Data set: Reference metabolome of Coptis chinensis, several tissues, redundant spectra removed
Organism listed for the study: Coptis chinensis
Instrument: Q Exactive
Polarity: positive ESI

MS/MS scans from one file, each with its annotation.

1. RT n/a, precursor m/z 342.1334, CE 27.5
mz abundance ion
58.0661 179 C3H8N+
135.0445 86 C8H7O2+
137.0602 12
149.0599 62 C9H9O2+ (C10H11NO3 lost)
163.0382 22 C9H7O3+ (C10H13NO2 lost)
176.0709 14 C10H10NO2+ (C9H10O3 lost)
178.0861 42 C10H12NO2+ (C9H8O3 lost)
188.0707 300 C11H10NO2+ (C8H10O3 lost)
189.0785 342 C11H11NO2+•
190.0868 42 C11H12NO2+ (C8H8O3 lost)
192.1022 31 C11H14NO2+ (C8H6O3 lost)
195.0801 14 C14H11O+ (C5H9NO4 lost)
206.0812 97 C11H12NO3+ (C8H8O2 lost)
207.0811 15 C15H11O+ (C4H9NO4 lost)
235.0748 11
237.0916 16 C16H13O2+ (C3H7NO3 lost)
247.0755 44 C17H11O2+ (C2H9NO3 lost)
253.0863 17 C16H13O3+ (C3H7NO2 lost)
265.0864 119 C17H13O3+ (C2H7NO2 lost)
275.0700 68 C18H11O3+ (CH9NO2 lost)
281.0805 26 C17H13O4+ (C2H7NO lost)
282.0891 45 C17H14O4+•
293.0810 15 C18H13O4+ (CH7NO lost)
297.1111 92 C18H17O4+ (CH3NO lost)
299.1266 12
311.0913 16 C18H15O5+ (CH5N lost)
324.1221 80 C19H18NO4+ (H2O lost)
342.1338 999 C19H20NO5+ precursor
-> Ion C19H20NO5+, likely [M+H]+ of C19H19NO5; structure open. (p = 0.94).
Ranked candidates for C19H19NO5 [M+H]+: CN1CCc2cc3c(cc2C(=O)Cc2ccc(O)c(O)c2C1)OCO3 (0.07) | CN1CCc2cc(O)c(O)cc2C(=O)Cc2ccc3c(c2C1)OCO3 (0.04) | none of these (0.89)

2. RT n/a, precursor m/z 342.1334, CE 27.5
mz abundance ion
58.0660 45 C3H8N+
121.0650 98 C8H9O+
151.0755 85 C9H11O2+ (C10H9NO3 lost)
163.0630 33
165.0910 35 C10H13O2+ (C9H7NO3 lost)
176.0706 36 C10H10NO2+ (C9H10O3 lost)
178.0862 821 C10H12NO2+ (C9H8O3 lost)
192.1024 38 C11H14NO2+ (C8H6O3 lost)
265.0864 49 C17H13O3+ (C2H7NO2 lost)
282.0893 17
292.0970 153 C18H14NO3+ (CH6O2 lost)
297.1120 32
309.0998 120 C18H15NO4+•
310.1074 295 C18H16NO4+ (CH4O lost)
312.0860 145 C17H14NO5+ (C2H6 lost)
327.1094 191 C18H17NO5+•
342.1328 999 C19H20NO5+ precursor
-> Composition C19H20NO5+; not identified further. Likely class: Protoberberine alkaloids and derivatives. (p = 1.00)

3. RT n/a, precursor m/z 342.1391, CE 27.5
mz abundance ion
69.0343 45 C4H5O+
81.0340 42 C5H5O+
84.0451 57 C4H6NO+
85.0291 86 C4H5O2+
96.0451 100 C5H6NO+
97.0291 100 C5H5O2+
110.0602 49 C6H8NO+
126.0554 84 C6H8NO2+
127.0391 97 C6H7O3+
138.0553 86 C7H8NO2+
144.0653 192 C6H10NO3+ (C6H14O7 lost)
145.0645 76 C10H9O+ (C2H15NO9 lost)
156.0658 118 C7H10NO3+ (C5H14O7 lost)
162.0550 61 C9H8NO2+ (C3H16O8 lost)
162.0760 236 C6H12NO4+ (C6H12O6 lost)
163.0755 107 C10H11O2+ (C2H13NO8 lost)
168.0651 47 C8H10NO3+ (C4H14O7 lost)
174.0762 381 C7H12NO4+ (C5H12O6 lost)
179.9825 97
180.0656 73 C9H10NO3+ (C3H14O7 lost)
180.1017 59 C10H14NO2+ (C2H10O8 lost)
186.0762 61 C8H12NO4+ (C4H12O6 lost)
240.0866 278 C11H14NO5+ (CH10O5 lost)
270.0964 67 C12H16NO6+ (H8O4 lost)
288.1077 376 C12H18NO7+ (3 H2O lost)
306.1183 999 C12H20NO8+ (2 H2O lost)
324.1295 374 C12H22NO9+ (H2O lost)
342.1406 807 C12H24NO10+ precursor
-> Ion C12H24NO10+, likely [M+H]+ of C12H23NO10; structure open. (p = 0.97)

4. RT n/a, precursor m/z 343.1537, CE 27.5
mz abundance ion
103.0545 54 C8H7+
105.0703 124 C8H9+
107.0497 101 C7H7O+
131.0490 208 C9H7O+
133.0651 83 C9H9O+
137.0596 224 C8H9O2+
161.0597 861 C10H9O2+ (C10H14O3 lost)
163.0753 224 C10H11O2+ (C10H12O3 lost)
175.0755 390 C11H11O2+ (C9H12O3 lost)
181.0856 85 C10H13O3+ (C10H10O2 lost)
189.0912 89 C12H13O2+ (C8H10O3 lost)
205.1009 119 C16H13+ (C4H10O5 lost)
233.0959 132 C17H13O+ (C3H10O4 lost)
235.0771 60
237.0911 172 C16H13O2+ (C4H10O3 lost)
250.0988 82
261.0907 113 C18H13O2+ (C2H10O3 lost)
264.0780 93 C17H12O3+•
265.0856 621 C17H13O3+ (C3H10O2 lost)
267.1016 107 C17H15O3+ (C3H8O2 lost)
278.0923 156
282.0896 49
293.1164 321 C19H17O3+ (CH6O2 lost)
297.1122 220 C18H17O4+ (C2H6O lost)
299.1280 110 C18H19O4+ (C2H4O lost)
311.1277 534 C19H19O4+ (CH4O lost)
325.1422 80
343.1539 999 C20H23O5+ precursor
-> Composition C20H23O5+; not identified further. (p = 1.00)

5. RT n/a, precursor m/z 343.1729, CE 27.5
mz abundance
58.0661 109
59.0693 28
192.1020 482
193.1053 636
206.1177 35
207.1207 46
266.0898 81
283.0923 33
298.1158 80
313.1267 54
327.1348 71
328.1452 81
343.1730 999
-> No confident match or formula.

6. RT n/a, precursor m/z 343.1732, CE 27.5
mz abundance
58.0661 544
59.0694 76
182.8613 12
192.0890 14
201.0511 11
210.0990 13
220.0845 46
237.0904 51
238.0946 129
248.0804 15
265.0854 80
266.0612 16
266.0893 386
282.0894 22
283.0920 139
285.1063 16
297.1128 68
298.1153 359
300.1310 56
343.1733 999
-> No annotation.

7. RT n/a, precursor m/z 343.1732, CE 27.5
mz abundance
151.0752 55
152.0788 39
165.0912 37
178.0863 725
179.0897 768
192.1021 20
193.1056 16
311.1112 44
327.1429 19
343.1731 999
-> No annotation.

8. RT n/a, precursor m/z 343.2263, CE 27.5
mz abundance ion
81.0702 51 C6H9+
91.0550 21 C7H7+
93.0705 102 C7H9+
95.0861 23 C7H11+
105.0708 100 C8H9+
107.0858 57 C8H11+
113.0599 24 C6H9O2+
119.0860 68 C9H11+
121.1011 30 C9H13+
131.0855 33 C10H11+
133.1013 56 C10H13+
143.0855 85 C11H11+
145.1012 272 C11H13+ (C11H18O3 lost)
157.1012 97 C12H13+ (C10H18O3 lost)
159.1170 77 C12H15+ (C10H16O3 lost)
183.1171 50 C14H15+ (C8H16O3 lost)
185.0957 27 C13H13O+ (C9H18O2 lost)
185.1326 93 C14H17+ (C8H14O3 lost)
193.1009 22
195.1164 61 C15H15+ (C7H16O3 lost)
209.1320 54 C16H17+ (C6H14O3 lost)
223.1474 26 C17H19+ (C5H12O3 lost)
249.1638 32 C19H21+ (C3H10O3 lost)
251.1790 69 C19H23+ (C3H8O3 lost)
293.1901 98 C21H25O+ (CH6O2 lost)
301.2160 32 C20H29O2+ (C2H2O lost)
325.2166 55 C22H29O2+ (H2O lost)
343.2266 999 C22H31O3+ precursor
-> Composition C22H31O3+; not identified further. (p = 0.99)

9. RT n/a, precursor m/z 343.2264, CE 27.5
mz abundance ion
81.0706 121 C6H9+
93.0705 164 C7H9+
95.0861 167 C7H11+
105.0704 183 C8H9+
107.0856 77 C8H11+
111.0809 136 C7H11O+
119.0860 153 C9H11+
131.0856 173 C10H11+
143.0856 137 C11H11+
145.1014 74 C11H13+ (C11H18O3 lost)
149.0966 105 C10H13O+ (C12H18O2 lost)
157.1014 555 C12H13+ (C10H18O3 lost)
159.1170 118 C12H15+ (C10H16O3 lost)
175.1115 142 C12H15O+ (C10H16O2 lost)
183.1168 151 C14H15+ (C8H16O3 lost)
235.1479 72
251.1426 121
251.1797 126 C19H23+ (C3H8O3 lost)
253.1595 208 C18H21O+ (C4H10O2 lost)
278.1661 74
292.0790 69
293.1893 999 C21H25O+ (CH6O2 lost)
306.0754 159
311.2005 744 C21H27O2+ (CH4O lost)
314.0906 248
325.2170 444 C22H29O2+ (H2O lost)
328.0892 457
343.2270 272 C22H31O3+ precursor
-> Composition C22H31O3+; not identified further. (p = 1.00)

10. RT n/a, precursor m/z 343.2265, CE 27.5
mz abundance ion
67.0551 67 C5H7+
79.0551 85 C6H7+
81.0705 84 C6H9+
93.0704 91 C7H9+
95.0860 105 C7H11+
97.0654 42 C6H9O+
105.0703 121 C8H9+
107.0859 104 C8H11+
109.0652 81 C7H9O+
111.0810 79 C7H11O+
119.0857 76 C9H11+
123.0806 181 C8H11O+
131.0858 77 C10H11+
135.0807 43 C9H11O+
143.0857 86 C11H11+
145.1012 114 C11H13+ (C11H18O3 lost)
147.1171 75 C11H15+ (C11H16O3 lost)
157.1010 121 C12H13+ (C10H18O3 lost)
159.1173 129 C12H15+ (C10H16O3 lost)
209.1327 74 C16H17+ (C6H14O3 lost)
227.1429 79 C16H19O+ (C6H12O2 lost)
251.1797 71 C19H23+ (C3H8O3 lost)
267.1739 42 C19H23O+ (C3H8O2 lost)
269.1892 65 C19H25O+ (C3H6O2 lost)
293.1888 171
311.2000 201 C21H27O2+ (CH4O lost)
325.2140 72
343.2271 999 C22H31O3+ precursor
-> Composition C22H31O3+; not identified further. (p = 1.00)

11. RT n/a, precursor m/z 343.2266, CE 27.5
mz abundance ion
79.0550 116 C6H7+
81.0706 144 C6H9+
93.0704 141 C7H9+
95.0861 116 C7H11+
105.0700 194 C8H9+
107.0861 98 C8H11+
111.0809 96 C7H11O+
119.0856 118 C9H11+
131.0860 150 C10H11+
143.0857 126 C11H11+
145.1020 161 C11H13+ (C11H18O3 lost)
147.0804 97 C10H11O+ (C12H20O2 lost)
157.1012 490 C12H13+ (C10H18O3 lost)
159.1171 108 C12H15+ (C10H16O3 lost)
161.0960 96 C11H13O+ (C11H18O2 lost)
171.1165 131 C13H15+ (C9H16O3 lost)
175.1118 97 C12H15O+ (C10H16O2 lost)
183.1171 140 C14H15+ (C8H16O3 lost)
235.1474 158
249.1641 137 C19H21+ (C3H10O3 lost)
250.1713 105 C19H22+•
251.1432 116
251.1796 176 C19H23+ (C3H8O3 lost)
278.1676 109 C20H22O+•
293.1899 999 C21H25O+ (CH6O2 lost)
311.2001 323 C21H27O2+ (CH4O lost)
325.2162 356 C22H29O2+ (H2O lost)
343.2266 916 C22H31O3+ precursor
-> Composition C22H31O3+; not identified further. (p = 1.00)

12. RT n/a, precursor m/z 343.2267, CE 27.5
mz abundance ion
79.0550 130 C6H7+
81.0706 121 C6H9+
91.0546 117 C7H7+
93.0707 160 C7H9+
105.0703 180 C8H9+
107.0859 161 C8H11+
111.0808 145 C7H11O+
119.0859 128 C9H11+
131.0858 128 C10H11+
143.0853 165 C11H11+
145.1013 225 C11H13+ (C11H18O3 lost)
157.1013 532 C12H13+ (C10H18O3 lost)
159.1170 151 C12H15+ (C10H16O3 lost)
161.0960 114 C11H13O+ (C11H18O2 lost)
171.1173 121 C13H15+ (C9H16O3 lost)
183.1166 183 C14H15+ (C8H16O3 lost)
193.1014 116
195.1170 135 C15H15+ (C7H16O3 lost)
209.1320 138 C16H17+ (C6H14O3 lost)
235.1474 162
249.1637 138 C19H21+ (C3H10O3 lost)
251.1430 161
251.1792 156 C19H23+ (C3H8O3 lost)
269.1535 135 C18H21O2+ (C4H10O lost)
293.1898 999 C21H25O+ (CH6O2 lost)
311.2002 370 C21H27O2+ (CH4O lost)
325.2162 393 C22H29O2+ (H2O lost)
343.2267 969 C22H31O3+ precursor
-> Composition C22H31O3+; not identified further. (p = 1.00)

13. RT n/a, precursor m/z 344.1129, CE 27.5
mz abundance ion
58.0661 8
116.0707 15 C5H10NO2+
188.0710 7
212.0706 22 C13H10NO2+ (C5H8O4 lost)
226.0868 7
227.0947 39 C14H13NO2+•
240.0655 15 C14H10NO3+ (C4H8O3 lost)
249.0542 15 C16H9O3+ (C2H9NO3 lost)
255.0882 14
256.0961 17 C15H14NO3+ (C3H4O3 lost)
257.1046 18
259.0843 45 C14H13NO4+•
270.1129 18 C16H16NO3+ (C2H2O3 lost)
283.0838 25
284.0552 35 C15H10NO5+ (C3H8O lost)
284.0880 8
285.0996 319 C16H15NO4+•
297.0633 20
300.1230 197 C17H18NO4+ (CO2 lost)
311.0797 28
312.0873 25 C17H14NO5+ (CH4O lost)
326.0661 7
329.0898 134 C17H15NO6+•
344.1128 999 C18H18NO6+ precursor
-> Ion C18H18NO6+, likely [M+H]+ of C18H17NO6; structure open. (p = 0.84)

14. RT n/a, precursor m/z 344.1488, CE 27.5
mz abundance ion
58.0661 179 C3H8N+
107.0495 13 C7H7O+
135.0442 20 C8H7O2+
137.0233 11 C7H5O3+
137.0597 36 C8H9O2+
149.0593 20 C9H9O2+ (C10H13NO3 lost)
151.0756 80 C9H11O2+ (C10H11NO3 lost)
165.0913 14 C10H13O2+ (C9H9NO3 lost)
176.0700 39 C10H10NO2+ (C9H12O3 lost)
177.0544 67 C10H9O3+ (C9H13NO2 lost)
177.0781 43 C10H11NO2+•
178.0855 18 C10H12NO2+ (C9H10O3 lost)
180.1009 35
190.0862 184 C11H12NO2+ (C8H10O3 lost)
191.0938 193 C11H13NO2+•
192.1020 169 C11H14NO2+ (C8H8O3 lost)
193.1049 66
194.1076 34
208.0971 46 C11H14NO3+ (C8H8O2 lost)
235.0753 17 C16H11O2+ (C3H11NO3 lost)
239.0692 13
249.0910 16 C17H13O2+ (C2H9NO3 lost)
263.0700 36 C17H11O3+ (C2H11NO2 lost)
277.0844 18
295.0958 13 C18H15O4+ (CH7NO lost)
311.1138 36
326.1385 135 C19H20NO4+ (H2O lost)
344.1485 999 C19H22NO5+ precursor
-> Ion C19H22NO5+, likely [M+H]+ of C19H21NO5; structure open. (p = 0.92)

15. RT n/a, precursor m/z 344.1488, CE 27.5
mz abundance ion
85.0290 170 C4H5O2+
97.0290 20
119.0497 51 C8H7O+
123.0442 24
127.0389 21
145.0500 23
147.0439 999 C9H7O2+ (C10H15NO3 lost)
149.0601 75 C9H9O2+ (C10H13NO3 lost)
165.0546 469 C9H9O3+ (C10H13NO2 lost)
176.0704 281 C10H10NO2+ (C9H12O3 lost)
177.0787 131 C10H11NO2+•
178.0863 68 C10H12NO2+ (C9H10O3 lost)
180.0868 26
194.0812 115 C10H12NO3+ (C9H10O2 lost)
235.0765 50 C16H11O2+ (C3H11NO3 lost)
263.0701 116 C17H11O3+ (C2H11NO2 lost)
311.1155 25
326.1389 68 C19H20NO4+ (H2O lost)
344.1494 810 C19H22NO5+ precursor
-> Composition C19H22NO5+; not identified further. (p = 0.99)

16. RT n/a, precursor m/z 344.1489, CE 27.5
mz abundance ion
58.0661 274 C3H8N+
119.0491 10
135.0441 57 C8H7O2+
137.0597 122 C8H9O2+
139.0503 11
143.0492 38 C10H7O+
151.0758 113 C9H11O2+ (C10H11NO3 lost)
163.0398 15 C9H7O3+ (C10H15NO2 lost)
173.9356 11
175.0755 50 C11H11O2+ (C8H11NO3 lost)
176.0708 14 C10H10NO2+ (C9H12O3 lost)
180.1016 36 C10H14NO2+ (C9H8O3 lost)
190.0864 281 C11H12NO2+ (C8H10O3 lost)
191.0940 269 C11H13NO2+•
192.1019 65 C11H14NO2+ (C8H8O3 lost)
207.0805 18 C15H11O+ (C4H11NO4 lost)
208.0968 72 C11H14NO3+ (C8H8O2 lost)
225.0892 11
229.0177 10
249.0914 17 C17H13O2+ (C2H9NO3 lost)
253.0854 14 C16H13O3+ (C3H9NO2 lost)
277.0860 73 C18H13O3+ (CH9NO2 lost)
285.1124 14 C17H17O4+ (C2H5NO lost)
295.0960 18 C18H15O4+ (CH7NO lost)
299.1278 16 C18H19O4+ (CH3NO lost)
311.1140 17
326.1385 59 C19H20NO4+ (H2O lost)
344.1488 999 C19H22NO5+ precursor
-> Ion C19H22NO5+, likely [M+H]+ of C19H21NO5; structure open. (p = 0.93)

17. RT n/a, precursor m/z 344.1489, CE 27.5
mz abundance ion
69.0343 10
85.0290 49 C4H5O2+
97.0290 11
119.0497 13 C8H7O+
135.0444 47 C8H7O2+
137.0600 35 C8H9O2+
147.0442 322 C9H7O2+ (C10H15NO3 lost)
151.0753 85 C9H11O2+ (C10H11NO3 lost)
163.0392 23 C9H7O3+ (C10H15NO2 lost)
165.0548 126 C9H9O3+ (C10H13NO2 lost)
176.0719 9
180.1015 45 C10H14NO2+ (C9H8O3 lost)
190.0863 298 C11H12NO2+ (C8H10O3 lost)
191.0941 258 C11H13NO2+•
192.1022 76 C11H14NO2+ (C8H8O3 lost)
208.0967 77 C11H14NO3+ (C8H8O2 lost)
223.0752 10
241.0860 10
249.0910 27 C17H13O2+ (C2H9NO3 lost)
253.0873 20
257.0810 10
263.0699 22 C17H11O3+ (C2H11NO2 lost)
277.0859 66 C18H13O3+ (CH9NO2 lost)
285.1118 22 C17H17O4+ (C2H5NO lost)
295.0967 37 C18H15O4+ (CH7NO lost)
313.1064 12
326.1382 84 C19H20NO4+ (H2O lost)
344.1493 999 C19H22NO5+ precursor
-> Composition C19H22NO5+; not identified further. (p = 1.00)

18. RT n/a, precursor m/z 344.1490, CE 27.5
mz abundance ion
58.0660 13 C3H8N+
70.9533 7
72.0816 69 C4H10N+
86.0972 90 C5H12N+
110.9878 7
121.0648 7
150.0673 15
151.0758 11 C9H11O2+ (C10H11NO3 lost)
176.0710 32 C10H10NO2+ (C9H12O3 lost)
178.0866 27 C10H12NO2+ (C9H10O3 lost)
185.1652 33
191.0951 10
206.1174 8
213.1605 28
246.0728 7
268.0972 14 C16H14NO3+ (C3H8O2 lost)
280.0992 12
283.1208 31 C17H17NO3+•
294.1125 138 C18H16NO3+ (CH6O2 lost)
296.0927 30 C17H14NO4+ (C2H8O lost)
311.1151 110 C18H17NO4+•
312.1230 269 C18H18NO4+ (CH4O lost)
314.1028 134 C17H16NO5+ (C2H6 lost)
326.1380 33 C19H20NO4+ (H2O lost)
326.2358 15
328.1146 27
329.1254 179 C18H19NO5+•
344.1490 999 C19H22NO5+ precursor
-> Composition C19H22NO5+; not identified further. (p = 0.96)

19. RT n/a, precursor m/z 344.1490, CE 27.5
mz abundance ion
69.0343 22
85.0292 119 C4H5O2+
91.0549 18
97.0291 16
119.0497 27
123.0444 17
127.0389 27
135.0441 54 C8H7O2+
147.0441 764 C9H7O2+ (C10H15NO3 lost)
151.0750 80 C9H11O2+ (C10H11NO3 lost)
165.0546 405 C9H9O3+ (C10H13NO2 lost)
176.0712 17
190.0866 236 C11H12NO2+ (C8H10O3 lost)
191.0936 200 C11H13NO2+•
192.1019 47 C11H14NO2+ (C8H8O3 lost)
208.0973 67 C11H14NO3+ (C8H8O2 lost)
249.0913 21
263.0700 17
277.0856 62 C18H13O3+ (CH9NO2 lost)
285.1133 19
295.0960 18
326.1400 64 C19H20NO4+ (H2O lost)
344.1491 999 C19H22NO5+ precursor
-> Composition C19H22NO5+; not identified further. (p = 1.00)

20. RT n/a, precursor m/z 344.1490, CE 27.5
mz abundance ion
58.0660 13 C3H8N+
70.9533 7
72.0816 69 C4H10N+
86.0972 90 C5H12N+
110.9878 7
121.0648 7
150.0673 15
151.0758 11 C9H11O2+ (C10H11NO3 lost)
176.0710 32 C10H10NO2+ (C9H12O3 lost)
178.0866 27 C10H12NO2+ (C9H10O3 lost)
185.1652 33
191.0951 10
206.1174 8
213.1605 28
246.0728 7
268.0972 14 C16H14NO3+ (C3H8O2 lost)
280.0992 12
283.1208 31 C17H17NO3+•
294.1125 138 C18H16NO3+ (CH6O2 lost)
296.0927 30 C17H14NO4+ (C2H8O lost)
311.1151 110 C18H17NO4+•
312.1230 269 C18H18NO4+ (CH4O lost)
314.1028 134 C17H16NO5+ (C2H6 lost)
326.1380 33 C19H20NO4+ (H2O lost)
326.2358 15
328.1146 27
329.1254 179 C18H19NO5+•
344.1490 999 C19H22NO5+ precursor
-> Composition C19H22NO5+; not identified further. (p = 0.96)

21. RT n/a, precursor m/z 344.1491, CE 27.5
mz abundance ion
137.0598 48 C8H9O2+
147.0439 14
149.0598 119 C9H9O2+ (C10H13NO3 lost)
151.0751 44 C9H11O2+ (C10H11NO3 lost)
161.0597 18 C10H9O2+ (C9H13NO3 lost)
166.0862 15 C9H12NO2+ (C10H10O3 lost)
167.0706 17 C9H11O3+ (C10H11NO2 lost)
176.0706 374 C10H10NO2+ (C9H12O3 lost)
177.0543 23 C10H9O3+ (C9H13NO2 lost)
177.0784 152 C10H11NO2+•
178.0863 76 C10H12NO2+ (C9H10O3 lost)
194.0812 158 C10H12NO3+ (C9H10O2 lost)
235.0753 81 C16H11O2+ (C3H11NO3 lost)
251.0697 20 C16H11O3+ (C3H11NO2 lost)
253.0851 17 C16H13O3+ (C3H9NO2 lost)
257.0797 16
263.0702 161 C17H11O3+ (C2H11NO2 lost)
283.0963 14
284.0905 35
295.0964 18 C18H15O4+ (CH7NO lost)
298.0731 18
300.0858 16 C16H14NO5+ (C3H8 lost)
300.1232 14
310.1076 22 C18H16NO4+ (CH6O lost)
311.1155 41 C18H17NO4+•
313.1070 15 C18H17O5+ (CH5N lost)
326.1388 73 C19H20NO4+ (H2O lost)
344.1490 999 C19H22NO5+ precursor
-> Composition C19H22NO5+; not identified further. (p = 1.00)

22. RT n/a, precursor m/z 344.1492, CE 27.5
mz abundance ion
58.0661 10
70.0660 38 C4H8N+
105.0705 10
116.0706 22 C5H10NO2+
121.0646 9
123.0444 7
137.0598 30 C8H9O2+
149.0596 44 C9H9O2+ (C10H13NO3 lost)
162.0911 25 C10H12NO+ (C9H10O4 lost)
165.0542 19 C9H9O3+ (C10H13NO2 lost)
167.0697 9
176.0705 149 C10H10NO2+ (C9H12O3 lost)
177.0546 11 C10H9O3+ (C9H13NO2 lost)
177.0781 73 C10H11NO2+•
178.0858 48 C10H12NO2+ (C9H10O3 lost)
194.0813 253 C10H12NO3+ (C9H10O2 lost)
237.0915 9
249.0912 28 C17H13O2+ (C2H9NO3 lost)
255.1020 9
265.0851 11 C17H13O3+ (C2H9NO2 lost)
266.0811 31 C16H12NO3+ (C3H10O2 lost)
267.1020 26 C17H15O3+ (C2H7NO2 lost)
277.0855 35 C18H13O3+ (CH9NO2 lost)
294.0766 9
295.0966 50 C18H15O4+ (CH7NO lost)
308.1286 28 C19H18NO3+ (2 H2O lost)
326.1390 236 C19H20NO4+ (H2O lost)
344.1490 999 C19H22NO5+ precursor
-> Composition C19H22NO5+; not identified further. (p = 1.00)
